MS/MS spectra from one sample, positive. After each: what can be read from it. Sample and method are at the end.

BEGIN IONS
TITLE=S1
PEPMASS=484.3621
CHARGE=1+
449.325 56 C27H45O5+ loss of H2O + NH3
431.314 57 C27H43O4+ loss of 2 H2O + NH3
413.304 65 C27H41O3+ loss of H9NO3
155.106 47 C9H15O2+
147.116 40 C11H15+
139.075 55 C8H11O2+
135.117 41 C10H15+
127.111 100 C8H15O+
125.096 75 C8H13O+
95.085 40 C7H11+
END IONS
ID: Likely formula C27H46O6 ([M+NH4]+, ion C27H50NO6+). Retention 5.9 min.

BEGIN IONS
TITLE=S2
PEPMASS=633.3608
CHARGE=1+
429.299 19 C27H41O4+
411.288 28 C27H39O3+
353.246 16 C24H33O2+
270.193 10
269.189 100 C19H25O+
187.060 11 C8H11O5+
127.039 11 C6H7O3+
109.028 13 C6H5O2+
97.064 6 C6H9O+
81.033 7 C5H5O+
END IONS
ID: Likely formula C35H52O10 ([M+H]+, ion C35H53O10+). Likely class: Steroids and steroid derivatives. Retention 5.9 min.

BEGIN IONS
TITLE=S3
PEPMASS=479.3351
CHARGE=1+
461.325 39 C28H45O5+ loss of H2O
319.226 71 C20H31O3+
301.215 100 C20H29O2+
287.200 31 C19H27O2+
269.189 60
251.179 35 C19H23+
227.179 17 C17H23+
173.132 25 C13H17+
145.101 21 C11H13+
85.065 22 C5H9O+
END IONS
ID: Best ion formula, uncertain: C28H47O6+. Another ion of the same compound would help confirm this. Retention 5.9 min.

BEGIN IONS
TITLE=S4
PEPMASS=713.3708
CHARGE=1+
713.370 100 C35H54N4NaO10+ (precursor)
696.362 13
695.359 55 C35H52N4NaO9+ loss of H2O
627.297 12 C30H44N4NaO9+ loss of C5H10O
609.287 12 C30H42N4NaO8+
527.245 18 C25H36N4NaO7+
509.235 13
480.282 20 C26H39N3NaO4+
440.214 8 C22H31N3NaO5+
394.208 24 C21H29N3NaO3+
END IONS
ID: Likely formula C35H54N4O10 ([M+Na]+, ion C35H54N4NaO10+). Another ion of the same compound would help confirm this. Retention 5.9 min.

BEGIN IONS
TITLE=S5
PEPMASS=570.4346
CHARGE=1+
529.195 31
489.357 43 C30H49O5+ loss of C2H11NO2
471.345 58 C30H47O4+ loss of C2H13NO3
453.335 39 C30H45O3+
155.106 46 C9H15O2+
153.091 29 C9H13O2+
143.106 63 C8H15O2+
127.111 61 C8H15O+
125.096 100 C8H13O+
107.085 28 C8H11+
END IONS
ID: Likely formula C32H56O7 ([M+NH4]+, ion C32H60NO7+). Retention 6.0 min.

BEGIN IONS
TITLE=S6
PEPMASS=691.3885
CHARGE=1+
592.321 6 C30H46N3O9+ loss of C5H9NO
437.227 33 C22H33N2O7+
432.269 6 C20H38N3O7+
333.201 6 C15H29N2O6+
227.175 7 C12H23N2O2+
206.102 6 C8H16NO5+
199.180 6 C11H23N2O+
190.122 8 C12H16NO+
100.112 100 C6H14N+
60.045 13 C2H6NO+
END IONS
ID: Likely formula C35H54N4O10 ([M+H]+, ion C35H55N4O10+). Likely class: Peptidomimetics. Retention 6.0 min.

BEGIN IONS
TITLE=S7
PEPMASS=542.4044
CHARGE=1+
489.356 51 C30H49O5+ loss of 2 H2O + NH3
471.346 73 C30H47O4+ loss of H9NO3
453.335 39 C30H45O3+ loss of H11NO4
159.116 24 C12H15+
155.106 76 C9H15O2+
153.091 43 C9H13O2+
133.101 25 C10H13+
127.111 100 C8H15O+
125.096 83 C8H13O+
109.101 29 C8H13+
END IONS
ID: Likely formula C30H52O7 ([M+NH4]+, ion C30H56NO7+). Likely class: Prenol lipids. Retention 6.0 min.
Candidates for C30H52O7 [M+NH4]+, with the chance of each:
  Pseudodehydrothyrsiferol, C=C(CCC(O)C1(C)CCC(C(C)(C)O)O1)C1CCC2OC(C3(C)CCC(C(C)(C)O)O3)CCC2(C)O1: 0.21
  CC(CO)C1CCC(C)(C2CCC(C)(C3CCC(C4(C)CCC(C5(C)CCC(C(C)(C)O)O5)O4)O3)O2)O1: 0.07
  other: 0.72

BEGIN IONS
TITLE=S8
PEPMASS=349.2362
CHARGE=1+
332.229 13
331.226 100 C21H31O3+ loss of H2O
313.215 13 C21H29O2+ loss of 2 H2O
267.210 9 C20H27+ loss of CH6O4
175.148 8 C13H19+
173.132 8 C13H17+
159.116 10 C12H15+
121.101 10
109.101 12 C8H13+
83.085 20
END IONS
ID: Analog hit: aphidicolin | CC1(CO)C(O)CCC2(C)C1CCC1CC3CC12CCC3(O)CO | [M+H-H2O]+ | delta +27.9949 | +CO. That gives C21H33O4+. The link is tentative. Retention 6.2 min.

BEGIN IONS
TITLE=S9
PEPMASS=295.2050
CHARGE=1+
295.205 100 C21H27O+ (precursor)
277.194 13 C21H25+ loss of H2O
275.176 8
267.210 10 C20H27+ loss of CO
239.142 20 C17H19O+ loss of C4H8
225.127 9 C16H17O+ loss of C5H10
224.154 7
223.148 28 C17H19+ loss of C4H8O
211.147 13 C16H19+ loss of C5H8O
209.132 7 C16H17+ loss of C5H10O
END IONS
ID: Composition C21H27O+; not identified further. Retention 6.3 min.

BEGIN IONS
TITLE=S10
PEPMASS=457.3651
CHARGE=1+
457.366 62 C30H49O3+ (precursor)
439.355 39 C30H47O2+ loss of H2O
201.163 31 C15H21+
155.106 37 C9H15O2+
147.116 38 C11H15+
127.111 100 C8H15O+
125.096 52 C8H13O+
109.101 52 C8H13+
107.085 35 C8H11+
71.049 35 C4H7O+
END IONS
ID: Composition C30H49O3+; not identified further. Retention 6.3 min.

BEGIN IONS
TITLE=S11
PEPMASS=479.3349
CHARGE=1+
479.335 18 C28H47O6+ (precursor)
461.325 46 C28H45O5+ loss of H2O
319.226 84 C20H31O3+
308.294 18
301.215 100 C20H29O2+
287.200 28 C19H27O2+
269.189 61
251.179 33 C19H23+
227.179 20 C17H23+
173.132 28 C13H17+
END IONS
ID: Likely formula C28H46O6 ([M+H]+, ion C28H47O6+). Retention 6.4 min.

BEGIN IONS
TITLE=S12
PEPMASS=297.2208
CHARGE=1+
297.220 100 C21H29O+ (precursor)
280.212 10
279.210 81 C21H27+ loss of H2O
267.210 18 C20H27+ loss of CH2O
264.187 34 C20H24+•
237.163 23 C18H21+ loss of C3H8O
225.163 10 C17H21+ loss of C4H8O
223.148 39 C17H19+ loss of C4H10O
211.148 11 C16H19+ loss of C5H10O
209.132 17 C16H17+ loss of C5H12O
END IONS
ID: Composition C21H29O+; not identified further. Retention 6.5 min.

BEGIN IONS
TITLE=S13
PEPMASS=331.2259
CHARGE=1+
331.226 100 C21H31O3+ (precursor)
313.215 16 C21H29O2+ loss of H2O
295.205 28 C21H27O+ loss of 2 H2O
277.194 16 C21H25+ loss of 3 H2O
257.153 12
239.142 15
224.155 11
223.148 20
211.148 25 C16H19+
197.132 11 C15H17+
END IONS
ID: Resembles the [M+H-2H2O]+ spectrum of 1beta-Hydroxycholic acid (CC(CCC(=O)O)C1CCC2C3C(O)CC4CC(O)CC(O)C4(C)C3CC(O)C12C, m/z 389.2686); the precursor differs by -C3H6O. That gives C21H31O3+. Treat the relationship as a lead only. Retention 6.7 min.

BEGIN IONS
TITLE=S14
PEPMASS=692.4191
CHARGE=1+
675.393 16 C35H55N4O9+ loss of NH3
576.326 9 C30H46N3O8+
449.227 6 C23H33N2O7+
432.269 12 C20H38N3O7+
421.232 34 C22H33N2O6+
333.201 8 C15H29N2O6+
227.175 9 C12H23N2O2+
206.102 7 C8H16NO5+
100.112 100 C6H14N+
60.044 11 C2H6NO+
END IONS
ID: Likely formula C35H54N4O9 ([M+NH4]+, ion C35H58N5O9+). Likely class: Peptidomimetics. Retention 6.9 min.

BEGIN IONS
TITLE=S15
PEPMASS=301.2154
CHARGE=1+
301.215 100 C20H29O2+ (precursor)
283.205 27 C20H27O+ loss of H2O
265.194 12 C20H25+ loss of 2 H2O
261.075 12
229.158 12 C16H21O+ loss of C4H8O
227.143 13 C16H19O+ loss of C4H10O
211.148 39 C16H19+ loss of C4H10O2
199.148 12 C15H19+
185.132 7 C14H17+
169.101 7 C13H13+
END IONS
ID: Composition C20H29O2+; not identified further. Retention 7.0 min.

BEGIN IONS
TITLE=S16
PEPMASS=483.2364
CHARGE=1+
403.188 37 C26H27O4+ loss of C2H8O3
375.194 40 C25H27O3+
267.101 31 C17H15O3+
239.179 46 C18H23+
227.142 33 C16H19O+
215.179 45 C16H23+
213.163 50 C16H21+
209.132 31 C16H17+
175.111 30 C12H15O+
159.116 100 C12H15+
END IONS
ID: Best ion formula, uncertain: C28H35O7+. Retention 7.0 min.

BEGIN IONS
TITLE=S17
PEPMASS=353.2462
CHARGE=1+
353.245 100 C24H33O2+ (precursor)
283.241 45 C21H31+ loss of C3H2O2
261.221 26 C18H29O+ loss of C6H4O
213.163 22 C16H21+
189.127 22 C13H17O+
173.132 31 C13H17+
107.085 22 C8H11+
95.085 29 C7H11+
93.070 21 C7H9+
81.070 38 C6H9+
END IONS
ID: Composition C24H33O2+; not identified further. Retention 7.1 min.

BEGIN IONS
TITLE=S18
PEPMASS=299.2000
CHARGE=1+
299.201 14 C20H27O2+ (precursor)
227.142 30 C16H19O+ loss of C4H8O
225.127 18 C16H17O+ loss of C4H10O
197.132 11 C15H17+
191.106 100 C12H15O2+
189.091 10 C12H13O2+
173.096 23 C12H13O+
109.101 8 C8H13+
83.085 9 C6H11+
69.070 7 C5H9+
END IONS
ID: Composition C20H27O2+; not identified further. Retention 7.2 min.

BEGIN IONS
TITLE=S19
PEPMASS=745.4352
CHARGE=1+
646.367 18 C34H52N3O9+ loss of C5H9NO
550.311 19 C28H44N3O8+
505.289 44 C27H41N2O7+
437.227 100 C22H33N2O7+
206.102 27 C8H16NO5+
204.138 31 C13H18NO+
190.122 20 C12H16NO+
136.075 19 C8H10NO+
86.096 40 C5H12N+
60.044 60 C2H6NO+
END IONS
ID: Likely formula C39H60N4O10 ([M+H]+, ion C39H61N4O10+). Likely class: Peptidomimetics. Retention 7.3 min.

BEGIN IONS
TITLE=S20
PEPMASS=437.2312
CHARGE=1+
437.231 67 C27H33O5+ (precursor)
419.220 32 C27H31O4+ loss of H2O
347.163 42 C23H23O3+ loss of C4H10O2
311.127 19 C19H19O4+
307.132 100 C20H19O3+
305.153 21 C21H21O2+
289.121 14 C20H17O2+
255.174 14 C18H23O+
163.038 41 C9H7O3+
139.039 29 C7H7O3+
END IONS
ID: Level 4: C27H33O5+. Retention 7.3 min.

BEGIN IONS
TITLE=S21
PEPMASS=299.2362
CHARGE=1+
299.236 74 C21H31O+ (precursor)
281.225 100 C21H29+ loss of H2O
239.179 21 C18H23+ loss of C3H8O
225.163 40 C17H21+ loss of C4H10O
217.158 14 C15H21O+ loss of C6H10
211.148 33 C16H19+ loss of C5H12O
197.132 15 C15H17+
173.132 17 C13H17+
83.085 20 C6H11+
62.060 20
END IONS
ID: Composition C21H31O+; not identified further. Retention 7.5 min.

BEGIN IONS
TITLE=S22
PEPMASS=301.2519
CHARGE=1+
301.252 100 C21H33O+ (precursor)
217.194 33 C16H25+ loss of C5H8O
173.132 26 C13H17+
169.101 26
135.116 30 C10H15+
123.116 51 C9H15+
121.101 47
109.101 72 C8H13+
107.085 27 C8H11+
95.085 31 C7H11+
END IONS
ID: Composition C21H33O+; not identified further. Retention 7.8 min.

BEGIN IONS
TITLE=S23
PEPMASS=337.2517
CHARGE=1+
337.252 100 C24H33O+ (precursor)
225.163 34 C17H21+
189.127 41 C13H17O+
173.132 37 C13H17+
95.085 40 C7H11+
93.070 23 C7H9+
81.070 45 C6H9+
69.070 29 C5H9+
67.054 26 C5H7+
55.054 24 C4H7+
END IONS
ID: Best ion formula, uncertain: C24H33O+. Retention 7.8 min.

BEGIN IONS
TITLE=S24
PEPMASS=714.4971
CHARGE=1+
697.472 16 C36H65N4O9+ loss of NH3
669.477 7 C35H65N4O8+ loss of CH3NO
573.486 9
443.310 29 C23H43N2O6+
432.269 15 C20H38N3O7+
333.201 8 C15H29N2O6+
227.175 11 C12H23N2O2+
199.180 8 C11H23N2O+
100.112 100 C6H14N+
60.044 8 C2H6NO+
END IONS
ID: Likely formula C36H64N4O9 ([M+NH4]+, ion C36H68N5O9+). Likely class: Peptidomimetics. Retention 8.0 min.

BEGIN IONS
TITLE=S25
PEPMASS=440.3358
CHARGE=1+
263.236 100 C18H31O+
245.226 45 C18H29+
143.070 51 C7H11O3+
125.059 30 C7H9O2+
123.117 30 C9H15+
109.101 51 C8H13+
95.085 55 C7H11+
81.070 53 C6H9+
69.070 45 C5H9+
67.054 29 C5H7+
END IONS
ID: Composition C25H46NO5+; not identified further. Retention 8.1 min.

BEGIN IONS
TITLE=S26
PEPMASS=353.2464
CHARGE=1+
353.246 100 C24H33O2+ (precursor)
283.241 53 C21H31+ loss of C3H2O2
213.163 33 C16H21+
199.148 20 C15H19+
189.127 28 C13H17O+
173.132 42 C13H17+
157.101 20 C12H13+
95.085 25 C7H11+
81.070 33 C6H9+
71.013 28 C3H3O2+
END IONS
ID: Composition C24H33O2+; not identified further. May be an in-source fragment. Retention 8.1 min.

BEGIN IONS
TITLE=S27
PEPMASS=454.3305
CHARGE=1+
454.330 60 C29H44NO3+ (precursor)
436.320 31 C29H42NO2+ loss of H2O
413.303 31 C27H41O3+ loss of C2H3N
287.236 25 C20H31O+
281.226 24 C21H29+
269.226 42 C20H29+
213.163 20 C16H21+
199.148 24 C15H19+
168.101 100 C9H14NO2+
109.028 24 C6H5O2+
END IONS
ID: Composition C29H44NO3+; not identified further. Retention 8.4 min.

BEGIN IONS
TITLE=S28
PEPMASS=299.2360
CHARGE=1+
299.235 100 C21H31O+ (precursor)
281.225 97 C21H29+ loss of H2O
259.058 26
239.179 26 C18H23+ loss of C3H8O
225.163 43 C17H21+ loss of C4H10O
211.148 33 C16H19+ loss of C5H12O
173.132 21 C13H17+
95.085 22 C7H11+
83.085 25 C6H11+
81.070 19 C6H9+
END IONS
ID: Composition C21H31O+; not identified further. Retention 8.5 min.

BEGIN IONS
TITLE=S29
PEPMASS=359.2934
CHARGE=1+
359.293 67 C24H39O2+ (precursor)
341.283 100 C24H37O+ loss of H2O
297.257 27 C22H33+ loss of C2H6O2
257.226 69 C19H29+
214.107 44
161.132 26 C12H17+
149.132 29 C11H17+
109.101 32 C8H13+
81.070 29 C6H9+
73.028 35 C3H5O2+
END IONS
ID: Composition C24H39O2+; not identified further. Likely class: Steroids and steroid derivatives. Retention 8.5 min.

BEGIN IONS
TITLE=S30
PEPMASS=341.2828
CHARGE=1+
341.282 100 C24H37O+ (precursor)
323.272 9 C24H35+ loss of H2O
297.257 18 C22H33+ loss of C2H4O
227.179 8 C17H23+
187.148 9 C14H19+
123.116 10 C9H15+
109.101 12 C8H13+
107.085 8 C8H11+
95.085 10 C7H11+
81.070 11 C6H9+
END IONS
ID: Composition C24H37O+; not identified further. May be an in-source fragment of S29. Retention 8.5 min.

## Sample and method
Species: Alternaria
MS platform: Q Exactive
This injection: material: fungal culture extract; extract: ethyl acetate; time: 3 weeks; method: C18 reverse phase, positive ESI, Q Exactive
Study: Chemical and Genetic Fungal Diversity
